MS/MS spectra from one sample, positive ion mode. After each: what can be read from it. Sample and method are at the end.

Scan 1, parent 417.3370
69.0703 27 C5H9+
81.0703 27 C6H9+
95.0856 34 C7H11+
97.0649 100 C6H9O+
107.0856 16
109.1015 22
119.0858 16 C9H11+
135.1171 16 C10H15+
149.0966 22 C10H13O+
159.1171 21 C12H15+
177.1277 58 C12H17O+
381.3166 37 C27H41O+ (2 H2O lost)
399.3260 81 C27H43O2+ (H2O lost)
417.3376 67 C27H45O3+ precursor
Identity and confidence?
Level 3: related to the [M+H]+ ion of 7alpha-Hydroxy-4-cholesten-3-one, CC(C)CCCC(C)C1CCC2C3C(O)C=C4CC(=O)CCC4(C)C3CCC12C, with +O (+15.9949 Da). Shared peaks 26, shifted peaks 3. Ion C27H45O3+, neutral C27H44O3. The formula is firmer than the structure. Retention 317 s.

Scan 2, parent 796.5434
57.0704 47 C4H9+
87.0443 26 C4H7O2+
89.0599 100 C4H9O2+
121.0651 14 C8H9O+
131.0704 8 C6H11O3+
133.0861 57 C6H13O3+
147.0805 12 C10H11O+
149.0962 6 C10H13O+
165.0913 8 C10H13O2+
175.0971 6 C8H15O4+
177.1126 14 C8H17O4+
233.1905 25 C16H25O+
277.2162 30 C18H29O2+
447.3484 6
Identity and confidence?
Likely formula C40H74O14 ([M+NH4]+, ion C40H78NO14+). Likely class: Benzene and substituted derivatives. Retention 311 s.
Ranked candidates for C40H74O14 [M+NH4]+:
  Triton X-100.13, CC(C)(C)CC(C)(C)c1ccc(OCCOCCOCCOCCOCCOCCOCCOCCOCCOCCOCCOCCOCCO)cc1 0.48
  CCCCCCCCc1ccc(OCCOCCOCCOCCOCCOCCOCCOCCOCCOCCOCCOCCOCCO)cc1 0.15
  other 0.37

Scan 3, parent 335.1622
67.0546 3 C5H7+
81.0701 4 C6H9+
85.0285 4 C4H5O2+
91.0543 2 C7H7+
93.0699 3 C7H9+
95.0854 3 C7H11+
107.0853 3 C8H11+
121.1009 3 C9H13+
147.1167 2 C11H15+ (C9H9NaO3 lost)
161.1324 2 C12H17+ (C8H7NaO3 lost)
175.1479 2 C13H19+ (C7H5NaO3 lost)
178.9644 3
299.1988 3
335.1612 100 C20H24NaO3+ precursor
Annotation?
Ion formula C20H24NaO3+; adduct and structure open. Another ion of the same compound would help confirm this. Retention 298 s.

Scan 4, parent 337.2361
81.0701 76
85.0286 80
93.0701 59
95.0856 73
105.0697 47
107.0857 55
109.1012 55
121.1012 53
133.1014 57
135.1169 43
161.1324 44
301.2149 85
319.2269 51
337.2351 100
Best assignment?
No annotation. Retention 286 s.

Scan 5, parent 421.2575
67.0547 7 C5H7+
81.0701 15 C6H9+
85.0651 7
93.0699 8 C7H9+
95.0857 10 C7H11+
105.0701 7 C8H9+
107.0856 10 C8H11+
109.1012 8 C8H13+
121.1013 7 C9H13+
131.0857 7 C10H11+
133.1011 8 C10H13+
385.2361 8 C24H33O4+ (2 H2O lost)
403.2472 14 C24H35O5+ (H2O lost)
421.2589 100 C24H37O6+ precursor
Identity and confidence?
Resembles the [M+H]+ spectrum of Bufalin (CC12CCC(O)CC1CCC1C2CCC2(C)C(c3ccc(=O)oc3)CCC12O, m/z 387.2530); the precursor differs by +H2O2. 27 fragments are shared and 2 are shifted. Ion C24H37O6+, neutral C24H36O6. Treat the relationship as a lead only. Retention 274 s.

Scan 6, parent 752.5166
57.0705 52 C4H9+
81.0701 12 C6H9+
87.0443 29 C4H7O2+
89.0599 100 C4H9O2+
93.0701 14 C7H9+
95.0857 12 C7H11+
121.0650 18 C8H9O+
133.0860 66 C6H13O3+
147.0805 12 C10H11O+
177.1127 18 C8H17O4+
233.1905 25 C16H25O+
277.2161 28 C18H29O2+
361.2741 27 C23H37O3+
392.2935 15 C27H38NO+
What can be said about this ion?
Likely formula C38H70O13 ([M+NH4]+, ion C38H74NO13+). Retention 312 s.
Ranked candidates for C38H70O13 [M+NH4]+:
  CC(C)(C)CC(C)(C)c1ccc(OCCOCCOCCOCCOCCOCCOCCOCCOCCOCCOCCOCCO)cc1 0.48
  CCCCCCCCc1ccc(OCCOCCOCCOCCOCCOCCOCCOCCOCCOCCOCCOCCO)cc1 0.09
  other 0.43

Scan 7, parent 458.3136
69.0702 66 C5H9+
76.0396 60
81.0701 100 C6H9+
93.0699 57 C7H9+
95.0856 79 C7H11+
107.0854 66 C8H11+
109.1012 88 C8H13+
121.1014 59 C9H13+
133.1011 62 C10H13+
135.1167 58 C10H15+
151.0756 51 C9H11O2+
219.1379 52 C14H19O2+
237.1478 51 C14H21O3+
387.2540 62 C24H35O4+ (H9NO3 lost)
Best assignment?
Ion formula C24H44NO7+; adduct and structure open. Retention 277 s.

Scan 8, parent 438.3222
60.0813 17 C3H10N+
67.0546 12 C5H7+
71.0496 11 C4H7O+
81.0702 24 C6H9+
85.0286 17 C4H5O2+
93.0700 9 C7H9+
95.0857 22 C7H11+
109.1015 14 C8H13+
119.0857 12 C9H11+
133.1014 15 C10H13+
135.1171 9 C10H15+
147.1171 9 C11H15+
217.1953 11 C16H25+
438.3221 100 C25H44NO5+ precursor
What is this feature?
acylcarnitine; CAR 18:3;O; C25H43NO5; [M+H]+. Retention 296 s.

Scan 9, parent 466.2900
55.0548 5 C4H7+
57.0340 6 C3H5O+
57.0704 6 C4H9+
67.0546 7 C5H7+
69.0702 14 C5H9+
81.0701 12 C6H9+
83.0857 13 C6H11+
95.0856 13 C7H11+
97.1013 9 C7H13+
109.1013 6 C8H13+
121.1012 8 C9H13+
135.1168 7 C10H15+
325.2737 100 C20H37O3+ (C2H8NO4P lost)
326.2770 9
Annotation?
Ion formula C22H45NO7P+; adduct and structure open. Likely class: Glycerophospholipids. Retention 300 s.

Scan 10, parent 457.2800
57.0704 50 C4H9+
67.0547 52 C5H7+
69.0703 70 C5H9+
71.0859 43 C5H11+
81.0701 100 C6H9+
83.0857 73 C6H11+
95.0857 92 C7H11+
97.1013 65 C7H13+
109.1013 57 C8H13+
121.1014 53 C9H13+
133.1014 62 C10H13+
147.1170 48 C11H15+
245.2266 69 C18H29+
263.2369 91 C18H31O+ (C6H10O7 lost)
What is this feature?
Ion formula C24H41O8+; adduct and structure open. Retention 273 s.

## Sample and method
Sample origin: Homo sapiens
MS platform: Q Exactive
Run details: method: C18 positive ESI, Q Exactive; material: urine; clinical group: healthy; extract: methanol
Data set: Amerindians UrbanizationGradient
MassIVE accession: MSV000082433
